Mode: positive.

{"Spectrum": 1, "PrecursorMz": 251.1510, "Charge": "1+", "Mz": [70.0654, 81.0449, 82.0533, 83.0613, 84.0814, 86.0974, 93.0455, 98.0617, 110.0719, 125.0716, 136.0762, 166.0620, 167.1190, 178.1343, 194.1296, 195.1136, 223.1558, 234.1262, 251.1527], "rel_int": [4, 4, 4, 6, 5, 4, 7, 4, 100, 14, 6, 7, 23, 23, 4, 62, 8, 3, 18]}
Ion C12H19N4O2+, likely [M+H]+ of C12H18N4O2; structure open. tR 0.4 min.
Candidates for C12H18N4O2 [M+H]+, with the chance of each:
- Cyclo(histidyl-leucyl), CC(C)CC1NC(=O)C(Cc2cnc[nH]2)NC1=O (37%)
- none of these (63%)
Assigned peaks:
- 83.0613 C4H7N2+
- 84.0814 C5H10N+
- 93.0455 C5H5N2+
- 110.0719 C5H8N3+
- 125.0716 C6H9N2O+
- 136.0762 C8H10NO+
- 166.0620 C7H8N3O2+ loss of C5H11N
- 167.1190 C9H15N2O+ loss of C3H4N2O
- 178.1343 C10H16N3+ loss of C2H3NO2
- 195.1136 C10H15N2O2+ loss of C2H4N2
- 223.1558 C11H19N4O+ loss of CO
- 251.1527 C12H19N4O2+ (precursor)

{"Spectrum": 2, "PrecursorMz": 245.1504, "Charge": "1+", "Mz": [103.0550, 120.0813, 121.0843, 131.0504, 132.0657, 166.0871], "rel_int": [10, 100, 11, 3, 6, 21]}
The ion is C11H21N2O4+. Class: Carboxylic acids and derivatives. tR 0.5 min.
Assigned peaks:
- 103.0550 C8H7+
- 120.0813 C8H10N+
- 132.0657 C5H10NO3+
- 166.0871 C9H12NO2+ loss of C2H9NO2

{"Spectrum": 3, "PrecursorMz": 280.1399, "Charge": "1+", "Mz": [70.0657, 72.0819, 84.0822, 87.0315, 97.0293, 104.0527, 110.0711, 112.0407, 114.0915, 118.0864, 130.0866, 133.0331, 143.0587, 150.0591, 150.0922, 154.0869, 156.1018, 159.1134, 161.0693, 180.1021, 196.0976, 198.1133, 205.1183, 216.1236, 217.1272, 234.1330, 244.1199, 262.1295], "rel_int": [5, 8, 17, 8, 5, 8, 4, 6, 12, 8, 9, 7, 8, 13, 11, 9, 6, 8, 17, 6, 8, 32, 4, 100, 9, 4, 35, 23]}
Ion C11H22NO7+, likely [M+H]+ of C11H21NO7; structure open. tR 0.3 min.
Candidates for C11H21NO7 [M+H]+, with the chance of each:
- CC(C)C(NCC(=O)C(O)C(O)C(O)CO)C(=O)O (22%)
- N-(1-Deoxy-1-fructosyl)valine, CC(C)C(NCC1(O)OC(CO)C(O)C1O)C(=O)O (20%)
- N-(1-deoxy-fructopyranos-1-yl)-valine betaine, CC(C)C(NCC1(O)OCC(O)C(O)C1O)C(=O)O (19%)
- CC(C)C(NC(C=O)C(O)C(O)C(O)CO)C(=O)O (8%)
- none of these (31%)
Assigned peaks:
- 70.0657 C4H8N+
- 72.0819 C4H10N+
- 84.0822 C5H10N+
- 97.0293 C5H5O2+
- 112.0407 C5H6NO2+
- 114.0915 C6H12NO+
- 118.0864 C5H12NO2+
- 130.0866 C6H12NO2+
- 150.0922 C9H12NO+
- 154.0869 C8H12NO2+
- 156.1018 C8H14NO2+
- 180.1021 C10H14NO2+
- 196.0976 C10H14NO3+ loss of CH8O4
- 198.1133 C10H16NO3+ loss of CH6O4
- 216.1236 C10H18NO4+ loss of CH2O2 + H2O
- 244.1199 C11H18NO5+ loss of 2 H2O
- 262.1295 C11H20NO6+ loss of H2O

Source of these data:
Species: Bacteroides vulgatus
Mass spectrometer: impact HD
Study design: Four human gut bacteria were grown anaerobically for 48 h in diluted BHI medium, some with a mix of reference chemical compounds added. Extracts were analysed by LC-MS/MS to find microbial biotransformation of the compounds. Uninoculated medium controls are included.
Setting: anaerobic
Medium: diluted BHI
Extract: methanol-water (1:1)
Time: 48 h
Treatment: reference chemical compound mix
Material: bacterial culture
Strain: ATCC 8482
Data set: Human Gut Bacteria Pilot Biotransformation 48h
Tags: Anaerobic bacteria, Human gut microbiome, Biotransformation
